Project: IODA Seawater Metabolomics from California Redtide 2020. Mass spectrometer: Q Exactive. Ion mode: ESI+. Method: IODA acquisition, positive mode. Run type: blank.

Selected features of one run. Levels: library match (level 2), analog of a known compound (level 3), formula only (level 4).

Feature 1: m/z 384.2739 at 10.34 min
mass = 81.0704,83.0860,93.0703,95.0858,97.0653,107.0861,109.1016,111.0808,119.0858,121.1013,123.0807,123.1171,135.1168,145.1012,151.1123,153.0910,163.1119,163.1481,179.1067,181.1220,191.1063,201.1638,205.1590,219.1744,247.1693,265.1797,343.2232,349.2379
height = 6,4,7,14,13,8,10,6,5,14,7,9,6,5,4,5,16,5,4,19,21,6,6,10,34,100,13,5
assignment = C6H9+,C6H11+,C7H9+,C7H11+,C6H9O+,C8H11+,C8H13+,C7H11O+,C9H11+,-,-,C9H15+,C10H15+,C11H13+,C10H15O+,C9H13O2+,C11H15O+,C12H19+,C11H15O2+,C11H17O2+,C12H15O2+,C15H21+,C14H21O+,C15H23O+,-,C16H25O3+,-,C21H33O4+ (loss of H2O + NH3)
Call: Likely formula C21H34O5 ([M+NH4]+, ion C21H38NO5+). Estimated probability 0.96.

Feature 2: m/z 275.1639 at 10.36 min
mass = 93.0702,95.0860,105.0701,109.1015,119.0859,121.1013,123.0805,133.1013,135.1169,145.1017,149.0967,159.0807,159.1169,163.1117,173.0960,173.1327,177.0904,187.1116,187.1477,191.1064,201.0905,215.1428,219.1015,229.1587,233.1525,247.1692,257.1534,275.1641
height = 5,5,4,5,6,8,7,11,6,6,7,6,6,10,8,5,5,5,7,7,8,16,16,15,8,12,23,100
assignment = C7H9+,C7H11+,C8H9+,C8H13+,C9H11+,-,-,C10H13+,C10H15+,C11H13+,C10H13O+,C11H11O+,C12H15+,C11H15O+,C12H13O+,C13H17+,-,C13H15O+ (loss of C4H8O2),C14H19+ (loss of C3H4O3),C12H15O2+ (loss of C5H8O),-,C15H19O+ (loss of C2H4O2),C13H15O3+ (loss of C4H8),C16H21O+ (loss of CH2O2),-,C16H23O2+ (loss of CO),C17H21O2+ (loss of H2O),precursor
Call: Composition C17H23O3+; not identified further. Estimated probability 1.00.

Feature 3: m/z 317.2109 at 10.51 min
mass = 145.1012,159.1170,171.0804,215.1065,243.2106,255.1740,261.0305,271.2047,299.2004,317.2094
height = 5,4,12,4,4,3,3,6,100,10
assignment = C11H13+,C12H15+,C12H11O+,-,C18H27+ (loss of C2H2O3),-,-,-,C20H27O2+ (loss of H2O),precursor
Call: Composition C20H29O3+; not identified further. Estimated probability 1.00.
Chance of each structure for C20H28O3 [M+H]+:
5,6-epoxyretinoate, CC(C=CC12OC1(C)CCCC2(C)C)=CC=CC(C)=CC(=O)O 0.28
CC(C)=CCCC(C)C1CC(O)C(C)c2ccc(C(=O)O)cc21 0.04
CC(=CCCC(C)C1CCC(C)c2ccc(C(=O)O)cc21)CO 0.04
CC(C)(O)c1ccc2c(c1)CCC1C(C)(C(=O)O)CCCC21C 0.03
Hardwickic acid, CC1CCC2(C)C(C(=O)O)=CCCC2C1(C)CCc1ccoc1 0.03
other 0.58

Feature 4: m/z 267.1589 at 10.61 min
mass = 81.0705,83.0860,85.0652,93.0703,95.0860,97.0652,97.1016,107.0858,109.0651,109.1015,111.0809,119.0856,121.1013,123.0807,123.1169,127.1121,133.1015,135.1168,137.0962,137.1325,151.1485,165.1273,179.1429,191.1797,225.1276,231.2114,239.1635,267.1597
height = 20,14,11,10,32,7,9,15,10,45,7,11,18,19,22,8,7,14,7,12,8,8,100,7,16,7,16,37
assignment = C6H9+,C6H11+,C5H9O+,C7H9+,C7H11+,C6H9O+,C7H13+,C8H11+,C7H9O+,C8H13+,C7H11O+,C9H11+,-,-,C9H15+,C8H15O+,C10H13+,C10H15+,-,C10H17+,C11H19+,C11H17O+,C12H19O+ (loss of C3H4O3),-,-,-,-,precursor
Call: Composition C15H23O4+; not identified further. Estimated probability 1.00.

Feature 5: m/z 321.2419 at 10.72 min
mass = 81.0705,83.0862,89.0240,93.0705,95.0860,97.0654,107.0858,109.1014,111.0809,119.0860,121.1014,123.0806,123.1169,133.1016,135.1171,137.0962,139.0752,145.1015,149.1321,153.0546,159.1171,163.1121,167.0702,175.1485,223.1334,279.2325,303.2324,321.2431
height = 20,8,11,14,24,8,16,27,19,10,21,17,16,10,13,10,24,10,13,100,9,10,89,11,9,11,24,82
assignment = C6H9+,C6H11+,C3H5O3+,C7H9+,C7H11+,C6H9O+,C8H11+,C8H13+,C7H11O+,C9H11+,-,-,C9H15+,C10H13+,C10H15+,-,-,C11H13+,C11H17+,C8H9O3+,C12H15+,C11H15O+,C9H11O3+,C13H19+,C13H19O3+ (loss of C7H14),C18H31O2+ (loss of C2H2O),C20H31O2+ (loss of H2O),precursor
Call: Composition C20H33O3+; not identified further. Estimated probability 1.00.

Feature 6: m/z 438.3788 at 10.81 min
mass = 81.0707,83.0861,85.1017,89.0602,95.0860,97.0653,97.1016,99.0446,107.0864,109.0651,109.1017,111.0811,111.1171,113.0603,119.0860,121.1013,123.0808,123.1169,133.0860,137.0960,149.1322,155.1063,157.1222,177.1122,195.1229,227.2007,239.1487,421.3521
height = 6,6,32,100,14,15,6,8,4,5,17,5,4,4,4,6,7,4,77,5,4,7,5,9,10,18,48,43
assignment = C6H9+,C6H11+,C6H13+,-,C7H11+,C6H9O+,C7H13+,C5H7O2+,C8H11+,C7H9O+,C8H13+,C7H11O+,C8H15+,C6H9O2+,C9H11+,-,-,-,-,-,C11H17+,C9H15O2+,C9H17O2+,-,C8H19O5+,C14H27O2+,C10H23O6+,C23H49O6+ (loss of NH3)
Call: Likely formula C23H48O6 ([M+NH4]+, ion C23H52NO6+). Estimated probability 0.92.
Chance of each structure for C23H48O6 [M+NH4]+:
2-[2-[2-[2-(2-tridecoxyethoxy)ethoxy]ethoxy]ethoxy]ethanol, CCCCCCCCCCCCCOCCOCCOCCOCCOCCO 0.30
other 0.70

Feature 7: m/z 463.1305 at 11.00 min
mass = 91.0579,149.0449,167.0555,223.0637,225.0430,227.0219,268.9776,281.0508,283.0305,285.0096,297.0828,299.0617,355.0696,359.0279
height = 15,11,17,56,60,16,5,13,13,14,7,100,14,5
assignment = C4H11S+,-,-,-,-,-,-,C16H11NO2S+•,C15H9NO3S+•,-,-,C16H13NO3S+•,C19H10F3N2O2+,-
Call: [M+H-2H2O]+ of C23H25F3N2O5S; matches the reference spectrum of CC1CN(c2ccc(OC(F)(F)F)cc2)CC(C)N1S(=O)(=O)c1cccc2c1CC(C(=O)O)C2.

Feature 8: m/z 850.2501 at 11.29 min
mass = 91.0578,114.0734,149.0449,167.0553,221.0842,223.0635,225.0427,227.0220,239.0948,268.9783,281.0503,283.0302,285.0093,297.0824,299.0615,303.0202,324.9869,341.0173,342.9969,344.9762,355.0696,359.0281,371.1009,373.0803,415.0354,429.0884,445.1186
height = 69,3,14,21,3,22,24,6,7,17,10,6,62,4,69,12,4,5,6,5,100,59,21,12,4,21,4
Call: Not annotated.

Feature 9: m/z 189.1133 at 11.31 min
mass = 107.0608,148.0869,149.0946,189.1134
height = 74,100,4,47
assignment = C6H7N2+ (loss of C4H6N2),C8H10N3+ (loss of C2H3N),-,precursor
Call: Composition C10H13N4+; not identified further. Estimated probability 0.99.

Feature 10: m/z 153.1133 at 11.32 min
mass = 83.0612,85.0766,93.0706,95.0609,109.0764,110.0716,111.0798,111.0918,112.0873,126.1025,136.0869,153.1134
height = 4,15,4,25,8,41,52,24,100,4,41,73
assignment = C4H7N2+ (loss of C3H6N2),C4H9N2+ (loss of C3H4N2),-,C5H7N2+ (loss of C2H6N2),C6H9N2+ (loss of CH4N2),C5H8N3+ (loss of C2H5N),-,C6H11N2+ (loss of CH2N2),C5H10N3+ (loss of C2H3N),C6H12N3+ (loss of HCN),C7H10N3+ (loss of NH3),precursor
Call: Composition C7H13N4+; not identified further. Estimated probability 1.00.

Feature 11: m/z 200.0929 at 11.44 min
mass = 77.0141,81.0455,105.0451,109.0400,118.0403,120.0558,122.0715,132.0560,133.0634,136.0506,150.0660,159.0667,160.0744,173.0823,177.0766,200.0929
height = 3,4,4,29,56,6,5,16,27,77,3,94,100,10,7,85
assignment = -,-,C6H5N2+ (loss of C4H5N3),-,C6H4N3+ (loss of C4H6N2),C6H6N3+ (loss of C4H4N2),C6H8N3+ (loss of C4H2N2),C7H6N3+ (loss of C3H4N2),C7H7N3+•,-,-,C8H7N4+ (loss of C2H3N),C8H8N4+•,C9H9N4+ (loss of HCN),-,precursor
Call: Composition C10H10N5+; not identified further. Estimated probability 0.93.

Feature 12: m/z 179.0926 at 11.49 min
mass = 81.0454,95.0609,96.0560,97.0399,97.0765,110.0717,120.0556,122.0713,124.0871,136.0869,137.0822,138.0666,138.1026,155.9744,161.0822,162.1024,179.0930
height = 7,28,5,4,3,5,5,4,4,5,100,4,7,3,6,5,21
assignment = C4H5N2+ (loss of C4H6N2O),C5H7N2+ (loss of C3H4N2O),C4H6N3+ (loss of C4H5NO),-,-,C5H8N3+ (loss of C3H3NO),C6H6N3+ (loss of C2H5NO),-,-,C7H10N3+ (loss of HNCO),C6H9N4+ (loss of C2H2O),C6H8N3O+ (loss of C2H3N),-,-,C8H9N4+ (loss of H2O),-,precursor
Call: Composition C8H11N4O+; not identified further. Estimated probability 0.96.
